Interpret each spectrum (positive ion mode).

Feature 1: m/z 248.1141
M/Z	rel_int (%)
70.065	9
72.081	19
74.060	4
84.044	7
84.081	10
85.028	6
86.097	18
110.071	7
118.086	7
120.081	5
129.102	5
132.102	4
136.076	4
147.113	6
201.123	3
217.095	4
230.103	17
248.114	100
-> Level 4: C11H13N5O2 | [M+H]+. RT 0.6 min.
Fragment ions: 70.065: C4H8N+; 72.081: C4H10N+; 74.060: C3H8NO+; 84.044: C4H6NO+; 84.081: C5H10N+; 85.028: C4H5O2+; 110.071: C5H8N3+; 120.081: C8H10N+; 136.076: C8H10NO+; 217.095: C10H11N5O+•; 230.103: C11H12N5O+ (loss of H2O); 248.114: C11H14N5O2+ (precursor)

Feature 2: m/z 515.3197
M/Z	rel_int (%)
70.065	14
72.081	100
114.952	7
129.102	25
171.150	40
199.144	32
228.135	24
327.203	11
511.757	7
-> Likely formula C23H42N6O7 ([M+H]+, ion C23H43N6O7+). RT 1.7 min.
Fragment ions: 70.065: C4H8N+; 72.081: C4H10N+; 129.102: C6H13N2O+; 171.150: C9H19N2O+; 199.144: C10H19N2O2+; 228.135: C10H18N3O3+; 327.203: C15H27N4O4+

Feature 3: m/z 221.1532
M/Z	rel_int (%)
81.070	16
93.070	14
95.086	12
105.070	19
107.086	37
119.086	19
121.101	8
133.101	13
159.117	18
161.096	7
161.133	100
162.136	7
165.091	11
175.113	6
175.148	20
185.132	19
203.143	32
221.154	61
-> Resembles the [M+H-H2O]+ spectrum of Walleminone (C=C1CC(O)C(O)C(C)C(=O)CC2C1CC2(C)C, m/z 235.1693); the precursor differs by -CH2. Ion formula C14H21O2+. Treat the relationship as a lead only. RT 5.6 min.
Fragment ions: 81.070: C6H9+; 93.070: C7H9+; 95.086: C7H11+; 105.070: C8H9+; 107.086: C8H11+; 119.086: C9H11+; 121.101: C9H13+; 133.101: C10H13+ (loss of C4H8O2); 159.117: C12H15+ (loss of C2H6O2); 161.096: C11H13O+ (loss of C3H8O); 161.133: C12H17+ (loss of C2H4O2); 165.091: C10H13O2+ (loss of C4H8); 175.113: C12H15O+ (loss of C2H6O); 175.148: C13H19+ (loss of CH2O2); 185.132: C14H17+ (loss of 2 H2O); 203.143: C14H19O+ (loss of H2O); 221.154: C14H21O2+ (precursor)

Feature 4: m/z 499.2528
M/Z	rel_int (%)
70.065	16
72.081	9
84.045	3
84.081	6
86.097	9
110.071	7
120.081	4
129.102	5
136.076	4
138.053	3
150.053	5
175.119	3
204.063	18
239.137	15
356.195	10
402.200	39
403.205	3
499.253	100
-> Likely formula C24H36N4O6 ([M+Na]+, ion C24H36N4NaO6+). This ion alone may not settle the call. RT 2.4 min.
Fragment ions: 70.065: C4H8N+; 72.081: C4H10N+; 84.045: C4H6NO+; 84.081: C5H10N+; 86.097: C5H12N+; 110.071: C5H8N3+; 120.081: C8H10N+; 129.102: C6H13N2O+; 136.076: C8H10NO+; 138.053: C5H9NNaO2+; 150.053: C6H9NNaO2+; 175.119: C6H15N4O2+; 204.063: C9H11NNaO3+; 239.137: C10H20N2NaO3+; 356.195: C18H27N3NaO3+; 402.200: C19H29N3NaO5+ (loss of C5H7NO); 499.253: C24H36N4NaO6+ (precursor)

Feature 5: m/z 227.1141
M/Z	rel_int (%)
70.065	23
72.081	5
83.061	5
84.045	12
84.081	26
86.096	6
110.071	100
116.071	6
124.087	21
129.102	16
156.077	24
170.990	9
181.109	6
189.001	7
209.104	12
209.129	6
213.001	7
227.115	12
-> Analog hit: Histidinyl-Leucine | CC(C)CC(NC(=O)C(N)Cc1c[nH]cn1)C(=O)O | [M+H]+ | delta -42.0470 | -C3H6. Likely C9H14N4O3, observed as [M+H]+. The link is tentative. RT 0.2 min.
Fragment ions: 70.065: C4H8N+; 72.081: C4H10N+; 83.061: C4H7N2+; 84.045: C4H6NO+; 84.081: C5H10N+; 86.096: C5H12N+; 110.071: C5H8N3+; 116.071: C5H10NO2+; 129.102: C6H13N2O+ (loss of C3H2N2O2); 156.077: C6H10N3O2+ (loss of C3H5NO); 181.109: C8H13N4O+ (loss of CH2O2); 209.104: C9H13N4O2+ (loss of H2O); 227.115: C9H15N4O3+ (precursor)

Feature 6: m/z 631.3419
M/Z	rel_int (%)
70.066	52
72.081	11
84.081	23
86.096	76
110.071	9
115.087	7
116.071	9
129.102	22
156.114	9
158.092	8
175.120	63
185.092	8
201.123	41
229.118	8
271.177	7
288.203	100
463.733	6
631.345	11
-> Likely formula C26H46N8O10 ([M+H]+, ion C26H47N8O10+). RT 2.1 min.
Fragment ions: 70.066: C4H8N+; 72.081: C4H10N+; 84.081: C5H10N+; 86.096: C5H12N+; 110.071: C5H8N3+; 115.087: C5H11N2O+; 116.071: C5H10NO2+; 129.102: C6H13N2O+; 156.114: C7H14N3O+; 158.092: C6H12N3O2+; 175.120: C6H15N4O2+; 185.092: C8H13N2O3+; 201.123: C9H17N2O3+; 229.118: C10H17N2O4+; 271.177: C12H23N4O3+; 288.203: C12H26N5O3+; 631.345: C26H47N8O10+ (precursor)

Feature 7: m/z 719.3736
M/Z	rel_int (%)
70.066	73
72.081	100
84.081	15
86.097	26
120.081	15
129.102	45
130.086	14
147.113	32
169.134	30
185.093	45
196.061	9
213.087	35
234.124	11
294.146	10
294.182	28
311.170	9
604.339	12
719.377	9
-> Likely formula C33H50N8O10 ([M+H]+, ion C33H51N8O10+). Likely class: Polypeptides. RT 2.2 min.
Fragment ions: 70.066: C4H8N+; 72.081: C4H10N+; 84.081: C5H10N+; 86.097: C5H12N+; 120.081: C8H10N+; 129.102: C6H13N2O+; 130.086: C6H12NO2+; 147.113: C6H15N2O2+; 169.134: C9H17N2O+; 185.093: C8H13N2O3+; 213.087: C9H13N2O4+; 234.124: C12H16N3O2+; 294.182: C15H24N3O3+; 719.377: C33H51N8O10+ (precursor)
Possible structures for C33H50N8O10 [M+H]+ (probability): 0.17 CC(C)C(NC(=O)C1CCCN1C(=O)C(N)CC(=O)O)C(=O)NC(CC(N)=O)C(=O)NC(Cc1ccccc1)C(=O)NC(CCCCN)C(=O)O (in silico); 0.83 something else

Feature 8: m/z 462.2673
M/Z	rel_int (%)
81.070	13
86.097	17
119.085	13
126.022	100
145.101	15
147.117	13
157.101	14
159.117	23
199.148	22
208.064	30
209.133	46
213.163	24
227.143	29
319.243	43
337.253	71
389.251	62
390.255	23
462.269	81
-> Level 3: related to the [M+H-2H2O]+ ion of Taurocholic acid, CC(CCC(=O)NCCS(=O)(=O)O)C1CCC2C3C(O)CC4CC(O)CCC4(C)C3CC(O)C12C, with -H2O (-18.0106 Da). That gives C26H40NO4S+. Treat the relationship as a lead only. RT 4.1 min.
Fragment ions: 81.070: C6H9+; 119.085: C9H11+; 126.022: C2H8NO3S+; 145.101: C11H13+; 147.117: C11H15+; 157.101: C12H13+; 159.117: C12H15+; 199.148: C15H19+; 208.064: C7H14NO4S+; 209.133: C16H17+; 213.163: C16H21+; 227.143: C16H19O+; 319.243: C24H31+; 337.253: C24H33O+; 462.269: C26H40NO4S+ (precursor)

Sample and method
Sample origin: Mus musculus
MS platform: Q Exactive
Study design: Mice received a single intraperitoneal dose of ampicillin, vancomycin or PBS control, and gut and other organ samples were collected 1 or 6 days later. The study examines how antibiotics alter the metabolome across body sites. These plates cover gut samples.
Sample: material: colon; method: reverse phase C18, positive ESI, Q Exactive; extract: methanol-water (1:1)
Project: ABX 3D Mouse Plates 1-16
Tags: 3DMouse
Accession: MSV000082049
